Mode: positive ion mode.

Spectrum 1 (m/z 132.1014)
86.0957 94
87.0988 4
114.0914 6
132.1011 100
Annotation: C6H14NO2+; most likely C6H13NO2 as [M+H]+. No structure assigned. Class: Carboxylic acids and derivatives. Estimated probability 0.99. It comes off at 0.3 min.
Possible structures for C6H13NO2 [M+H]+ (probability): 2-(propylamino)propanoic acid, CCCNC(C)C(=O)O 10%; Leucine, CC(C)CC(N)C(=O)O 9%; not listed 81%
Peak formulas, by exact mass: 86.0957 C5H12N+ (CH2O2 lost); 114.0914 C6H12NO+ (H2O lost); 132.1011 C6H14NO2+ (precursor)

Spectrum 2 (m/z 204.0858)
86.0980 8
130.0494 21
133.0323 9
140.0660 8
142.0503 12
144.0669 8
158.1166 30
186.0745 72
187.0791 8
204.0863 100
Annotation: Composition C8H14NO5+; not identified further. Estimated probability 1.00. It comes off at 0.4 min.
Possible structures for C8H15NO6 [M+H-H2O]+ (probability): N-acetylglucosamine, CC(=O)NC1C(O)OC(CO)C(O)C1O 26%; not listed 74%
Peak formulas, by exact mass: 130.0494 C5H8NO3+ (C3H6O2 lost); 186.0745 C8H12NO4+ (H2O lost); 204.0863 C8H14NO5+ (precursor)

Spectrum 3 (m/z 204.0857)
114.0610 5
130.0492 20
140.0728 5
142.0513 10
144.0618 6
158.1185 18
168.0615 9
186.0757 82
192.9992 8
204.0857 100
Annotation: Composition C8H14NO5+; not identified further. Estimated probability 0.99. It comes off at 0.4 min.
Peak formulas, by exact mass: 130.0492 C5H8NO3+ (C3H6O2 lost); 186.0757 C8H12NO4+ (H2O lost); 204.0857 C8H14NO5+ (precursor)

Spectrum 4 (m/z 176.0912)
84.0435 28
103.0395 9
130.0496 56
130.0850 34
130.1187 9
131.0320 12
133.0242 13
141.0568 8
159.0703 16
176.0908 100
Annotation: C7H14NO4+; most likely C7H13NO4 as [M+H]+. No structure assigned. Class: Carboxylic acids and derivatives. Estimated probability 0.97. It comes off at 0.4 min.
Possible structures for C7H13NO4 [M+H]+ (probability): Poly(gamma-ethyl L-glutamate), CCOC(=O)CCC(N)C(=O)O 36%; dimethyl 2-aminopentanedioate, COC(=O)CCC(N)C(=O)OC 7%; not listed 57%
Peak formulas, by exact mass: 84.0435 C4H6NO+ (C3H8O3 lost); 130.0496 C5H8NO3+ (C2H6O lost); 130.0850 C6H12NO2+ (CH2O2 lost); 176.0908 C7H14NO4+ (precursor)

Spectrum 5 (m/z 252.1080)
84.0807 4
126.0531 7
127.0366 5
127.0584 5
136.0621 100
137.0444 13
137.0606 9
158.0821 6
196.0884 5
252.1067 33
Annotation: C10H14N5O3+; most likely C10H13N5O3 as [M+H]+. No structure assigned. Estimated probability 0.90. It comes off at 0.4 min.
Possible structures for C10H13N5O3 [M+H]+ (probability): cordycepin, Nc1ncnc2c1ncn2C1OC(CO)CC1O 26%; 5'-deoxyadenosine, CC1OC(n2cnc3c(N)ncnc32)C(O)C1O 9%; Oxetanocin A, Nc1ncnc2c1ncn2C1OC(CO)C1CO 3%; Nc1ncnc2c1ncn2C1OCC(CO)C1O 3%; Deoxyadenosine, Nc1ncnc2c1ncn2C1CC(O)C(CO)O1 3%; not listed 56%
Peak formulas, by exact mass: 84.0807 C5H10N+; 137.0444 C5H5N4O+; 252.1067 C10H14N5O3+ (precursor)

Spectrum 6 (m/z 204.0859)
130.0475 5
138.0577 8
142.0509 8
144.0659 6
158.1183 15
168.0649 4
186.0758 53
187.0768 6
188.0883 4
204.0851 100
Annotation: Composition C8H14NO5+; not identified further. Estimated probability 1.00. It comes off at 0.4 min.
Peak formulas, by exact mass: 168.0649 C8H10NO3+ (2 H2O lost); 186.0758 C8H12NO4+ (H2O lost); 204.0851 C8H14NO5+ (precursor)

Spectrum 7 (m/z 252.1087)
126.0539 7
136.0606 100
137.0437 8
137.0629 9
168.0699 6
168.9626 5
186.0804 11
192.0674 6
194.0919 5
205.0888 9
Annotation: C10H14N5O3+; most likely C10H13N5O3 as [M+H]+. No structure assigned. Estimated probability 0.91. It comes off at 0.4 min.
Possible structures for C10H13N5O3 [M+H]+ (probability): cordycepin, Nc1ncnc2c1ncn2C1OC(CO)CC1O 22%; 5'-deoxyadenosine, CC1OC(n2cnc3c(N)ncnc32)C(O)C1O 8%; Deoxyadenosine, Nc1ncnc2c1ncn2C1CC(O)C(CO)O1 5%; Oxetanocin A, Nc1ncnc2c1ncn2C1OC(CO)C1CO 4%; not listed 61%
Peak formulas, by exact mass: 126.0539 C6H8NO2+; 136.0606 C5H6N5+; 194.0919 C9H12N3O2+ (CH2N2O lost)

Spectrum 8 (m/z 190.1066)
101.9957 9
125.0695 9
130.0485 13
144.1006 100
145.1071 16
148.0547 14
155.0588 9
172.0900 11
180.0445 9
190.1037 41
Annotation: Composition C8H16NO4+; not identified further. Class: Carboxylic acids and derivatives. Estimated probability 1.00. It comes off at 0.5 min.
Peak formulas, by exact mass: 130.0485 C5H8NO3+ (C3H8O lost); 144.1006 C7H14NO2+ (CH2O2 lost)

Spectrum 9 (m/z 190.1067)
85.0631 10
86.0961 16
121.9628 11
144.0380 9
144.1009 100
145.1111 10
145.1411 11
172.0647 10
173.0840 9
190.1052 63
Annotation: Composition C8H16NO4+; not identified further. Estimated probability 0.99. It comes off at 0.6 min.
Peak formulas, by exact mass: 86.0961 C5H12N+; 144.1009 C7H14NO2+ (CH2O2 lost); 190.1052 C8H16NO4+ (precursor)

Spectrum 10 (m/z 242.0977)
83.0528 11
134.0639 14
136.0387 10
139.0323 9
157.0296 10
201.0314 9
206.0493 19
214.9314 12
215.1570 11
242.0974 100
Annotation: No annotation. It comes off at 1.3 min.

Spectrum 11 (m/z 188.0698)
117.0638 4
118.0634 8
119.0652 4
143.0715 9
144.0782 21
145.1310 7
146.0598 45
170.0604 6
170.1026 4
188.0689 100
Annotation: Composition C11H10NO2+; not identified further. Estimated probability 0.99. It comes off at 1.6 min.
Peak formulas, by exact mass: 143.0715 C10H9N+•; 146.0598 C9H8NO+ (C2H2O lost); 188.0689 C11H10NO2+ (precursor)

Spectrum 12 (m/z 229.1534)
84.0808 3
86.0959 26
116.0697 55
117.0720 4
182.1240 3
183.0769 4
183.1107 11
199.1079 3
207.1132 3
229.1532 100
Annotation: C11H21N2O3+; most likely C11H20N2O3 as [M+H]+. No structure assigned. Class: Carboxylic acids and derivatives. Estimated probability 0.96. It comes off at 1.6 min.
Possible structures for C11H20N2O3 [M+H]+ (probability): H-Ile-Pro-OH, CCC(C)C(N)C(=O)N1CCCC1C(=O)O 14%; Leucylproline, CC(C)CC(N)C(=O)N1CCCC1C(=O)O 9%; not listed 77%
Peak formulas, by exact mass: 84.0808 C5H10N+; 86.0959 C5H12N+; 116.0697 C5H10NO2+; 229.1532 C11H21N2O3+ (precursor)

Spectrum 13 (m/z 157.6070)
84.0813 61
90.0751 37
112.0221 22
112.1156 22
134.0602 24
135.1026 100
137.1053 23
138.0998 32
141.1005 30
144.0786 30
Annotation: No confident match or formula. It comes off at 1.7 min.

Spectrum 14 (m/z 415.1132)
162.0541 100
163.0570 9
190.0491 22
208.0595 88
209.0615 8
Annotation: Composition C20H19N2O8+; not identified further. Estimated probability 0.98. It comes off at 1.8 min.
Peak formulas, by exact mass: 162.0541 C9H8NO2+; 190.0491 C10H8NO3+; 208.0595 C10H10NO4+

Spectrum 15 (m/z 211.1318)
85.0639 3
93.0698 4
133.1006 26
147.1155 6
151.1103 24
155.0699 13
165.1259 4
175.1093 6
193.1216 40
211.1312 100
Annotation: [M+H]+ of C12H18O3. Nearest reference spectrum Jasmonic acid, O=C(O)CC1CCC(=O)C1CC=CCC; the fit is partial, so an isomer is as likely. Class: Lipids and lipid-like molecules > Fatty Acyls. It comes off at 2.2 min.
Peak formulas, by exact mass: 85.0639 C5H9O+; 93.0698 C7H9+; 133.1006 C10H13+ (C2H6O3 lost); 147.1155 C11H15+ (CH2O2 + H2O lost); 151.1103 C10H15O+ (C2H4O2 lost); 155.0699 C8H11O3+ (C4H8 lost); 165.1259 C11H17O+ (CH2O2 lost); 193.1216 C12H17O2+ (H2O lost); 211.1312 C12H19O3+ (precursor)

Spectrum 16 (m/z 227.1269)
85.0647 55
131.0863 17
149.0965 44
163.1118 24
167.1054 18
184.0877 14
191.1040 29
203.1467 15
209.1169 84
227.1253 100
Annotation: Composition C12H19O4+; not identified further. Estimated probability 0.99. It comes off at 2.2 min.
Peak formulas, by exact mass: 85.0647 C5H9O+; 163.1118 C11H15O+ (CH2O2 + H2O lost); 167.1054 C10H15O2+ (C2H4O2 lost); 209.1169 C12H17O3+ (H2O lost); 227.1253 C12H19O4+ (precursor)

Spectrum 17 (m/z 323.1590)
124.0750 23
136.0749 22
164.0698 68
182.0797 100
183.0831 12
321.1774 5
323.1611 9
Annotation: Tentative composition C16H23N2O5+. Estimated probability 0.51. It comes off at 2.5 min.
Peak formulas, by exact mass: 124.0750 C7H10NO+; 136.0749 C8H10NO+; 164.0698 C9H10NO2+; 182.0797 C9H12NO3+; 323.1611 C16H23N2O5+ (precursor)

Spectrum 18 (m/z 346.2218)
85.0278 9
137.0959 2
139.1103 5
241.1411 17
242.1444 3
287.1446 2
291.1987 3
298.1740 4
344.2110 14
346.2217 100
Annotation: Level 3: CAR 10:1;O2 | C17H31NO6 | [M+H]+. The places of the oxygens and of any double bond are not determined. It comes off at 2.7 min.
Peak formulas, by exact mass: 85.0278 C4H5O2+; 137.0959 C9H13O+; 139.1103 C9H15O+; 241.1411 C13H21O4+; 346.2217 C17H32NO6+ (precursor)

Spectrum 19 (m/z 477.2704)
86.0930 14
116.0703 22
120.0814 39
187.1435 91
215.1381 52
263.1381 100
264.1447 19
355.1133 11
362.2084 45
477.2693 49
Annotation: C24H37N4O6+; most likely C24H36N4O6 as [M+H]+. No structure assigned. Class: Polypeptides. Estimated probability 0.96. It comes off at 2.7 min.
Possible structures for C24H36N4O6 [M+H]+ (probability): CCC(C)C(NC(=O)C(N)C(C)O)C(=O)NC(Cc1ccccc1)C(=O)N1CCCC1C(=O)O (in silico) 11%; CC(C)CC(NC(=O)C(N)C(C)O)C(=O)NC(Cc1ccccc1)C(=O)N1CCCC1C(=O)O (in silico) 6%; not listed 83%
Peak formulas, by exact mass: 116.0703 C5H10NO2+; 187.1435 C9H19N2O2+; 215.1381 C10H19N2O3+; 263.1381 C14H19N2O3+; 264.1447 C14H20N2O3+•; 477.2693 C24H37N4O6+ (precursor)

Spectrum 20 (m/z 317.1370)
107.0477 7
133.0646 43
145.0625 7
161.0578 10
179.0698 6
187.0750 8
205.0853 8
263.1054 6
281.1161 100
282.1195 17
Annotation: C18H21O5+; most likely C18H20O5 as [M+H]+. No structure assigned. Estimated probability 0.98. It comes off at 2.8 min.
Peak formulas, by exact mass: 107.0477 C7H7O+; 133.0646 C9H9O+; 179.0698 C10H11O3+; 187.0750 C12H11O2+; 205.0853 C12H13O3+; 263.1054 C18H15O2+ (3 H2O lost); 281.1161 C18H17O3+ (2 H2O lost)

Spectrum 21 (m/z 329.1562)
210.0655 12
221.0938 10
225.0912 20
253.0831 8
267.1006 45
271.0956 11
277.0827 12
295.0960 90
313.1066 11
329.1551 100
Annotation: Unassigned. It comes off at 3.0 min.

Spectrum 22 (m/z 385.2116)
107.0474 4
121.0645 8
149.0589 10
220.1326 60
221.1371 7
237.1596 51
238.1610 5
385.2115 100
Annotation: Composition C22H29N2O4+; not identified further. Estimated probability 0.99. It comes off at 3.0 min.
Peak formulas, by exact mass: 121.0645 C8H9O+; 149.0589 C9H9O2+; 220.1326 C13H18NO2+; 237.1596 C13H21N2O2+; 385.2115 C22H29N2O4+ (precursor)

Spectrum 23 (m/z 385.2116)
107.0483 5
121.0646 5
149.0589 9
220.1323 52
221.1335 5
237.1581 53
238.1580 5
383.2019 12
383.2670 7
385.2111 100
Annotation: Composition C22H29N2O4+; not identified further. Estimated probability 0.99. It comes off at 3.1 min.
Peak formulas, by exact mass: 107.0483 C7H7O+; 121.0646 C8H9O+; 149.0589 C9H9O2+; 220.1323 C13H18NO2+; 237.1581 C13H21N2O2+; 238.1580 C17H20N+; 385.2111 C22H29N2O4+ (precursor)

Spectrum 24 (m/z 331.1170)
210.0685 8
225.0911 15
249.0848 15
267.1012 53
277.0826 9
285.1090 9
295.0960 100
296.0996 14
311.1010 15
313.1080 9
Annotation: Composition C18H19O6+; not identified further. Estimated probability 0.99. It comes off at 3.1 min.
Peak formulas, by exact mass: 267.1012 C17H15O3+ (CH2O2 + H2O lost); 295.0960 C18H15O4+ (2 H2O lost)

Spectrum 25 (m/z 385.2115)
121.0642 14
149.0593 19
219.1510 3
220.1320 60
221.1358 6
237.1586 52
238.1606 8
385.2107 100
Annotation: Composition C22H29N2O4+; not identified further. Estimated probability 0.99. It comes off at 3.2 min.
Peak formulas, by exact mass: 121.0642 C8H9O+; 149.0593 C9H9O2+; 220.1320 C13H18NO2+; 237.1586 C13H21N2O2+; 385.2107 C22H29N2O4+ (precursor)

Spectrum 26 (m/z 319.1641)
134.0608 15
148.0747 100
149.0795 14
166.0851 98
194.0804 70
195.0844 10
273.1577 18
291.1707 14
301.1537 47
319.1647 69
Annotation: C17H23N2O4+; most likely C17H22N2O4 as [M+H]+. No structure assigned. Estimated probability 0.96. It comes off at 3.2 min.
Peak formulas, by exact mass: 148.0747 C9H10NO+; 166.0851 C9H12NO2+; 194.0804 C10H12NO3+; 273.1577 C16H21N2O2+ (CH2O2 lost); 301.1537 C17H21N2O3+ (H2O lost); 319.1647 C17H23N2O4+ (precursor)

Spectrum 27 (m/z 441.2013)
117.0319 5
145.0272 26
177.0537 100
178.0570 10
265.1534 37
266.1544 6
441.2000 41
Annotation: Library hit: Diferuloyl putrescine; C24H28N2O6; [M+H]+; COc1cc(C=CC(=O)NCCCCNC(=O)C=Cc2ccc(O)c(OC)c2)ccc1O. Compound class: Phenols. It comes off at 3.2 min.
Peak formulas, by exact mass: 145.0272 C9H5O2+; 177.0537 C10H9O3+ feruloyl acylium; 265.1534 C14H21N2O3+ (*NCCCCNC(=O)C=Cc1ccc(O)c(OC)c1); 441.2000 C24H29N2O6+ (precursor)

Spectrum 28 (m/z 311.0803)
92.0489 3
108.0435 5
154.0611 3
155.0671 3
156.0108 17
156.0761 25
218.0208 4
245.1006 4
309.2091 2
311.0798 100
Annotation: Level 2: Sulfadimethoxine | C12H14N4O4S | [M+H]+ | COc1cc(NS(=O)(=O)c2ccc(N)cc2)nc(OC)n1 Could also be Sulfadoxine (COc1ncnc(NS(=O)(=O)c2ccc(N)cc2)c1OC). Class: Benzenoids / Benzene and substituted derivatives. It comes off at 3.3 min.
Peak formulas, by exact mass: 92.0489 C6H6N+; 108.0435 C6H6NO+; 154.0611 C6H8N3O2+; 156.0108 C6H6NO2S+; 156.0761 C6H10N3O2+; 311.0798 C12H15N4O4S+ (precursor)

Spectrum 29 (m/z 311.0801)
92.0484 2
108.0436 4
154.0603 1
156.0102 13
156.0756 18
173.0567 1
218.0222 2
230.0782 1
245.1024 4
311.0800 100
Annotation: Sulfadimethoxine, C12H14N4O4S, [M+H]+, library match (level 2). SMILES COc1cc(NS(=O)(=O)c2ccc(N)cc2)nc(OC)n1 The spectrum does not separate it from Sulfadoxine (COc1ncnc(NS(=O)(=O)c2ccc(N)cc2)c1OC). It comes off at 3.3 min.
Peak formulas, by exact mass: 92.0484 C6H6N+; 108.0436 C6H6NO+; 154.0603 C6H8N3O2+; 156.0102 C6H6NO2S+; 156.0756 C6H10N3O2+; 218.0222 C6H8N3O4S+ (C6H7N lost); 245.1024 C12H13N4O2+ (H2O2S lost); 311.0800 C12H15N4O4S+ (precursor)

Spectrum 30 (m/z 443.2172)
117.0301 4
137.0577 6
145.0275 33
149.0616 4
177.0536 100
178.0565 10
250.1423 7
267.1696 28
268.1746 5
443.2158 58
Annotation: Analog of Diferuloyl putrescine (COc1cc(C=CC(=O)NCCCCNC(=O)C=Cc2ccc(O)c(OC)c2)ccc1O); mass difference +2.0157, +H2. Likely C24H30N2O6, observed as [M+H]+. Most simply two more hydrogens (a reduced form), position undetermined. The scaffold is a hypothesis. It comes off at 3.3 min.
Peak formulas, by exact mass: 145.0275 C9H5O2+; 177.0536 C10H9O3+; 250.1423 C14H20NO3+; 267.1696 C14H23N2O3+; 443.2158 C24H31N2O6+ (precursor)

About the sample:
Source: Mus musculus
Instrument: maXis
Treatment: saline, Streptococcus
Material: feces
Dataset: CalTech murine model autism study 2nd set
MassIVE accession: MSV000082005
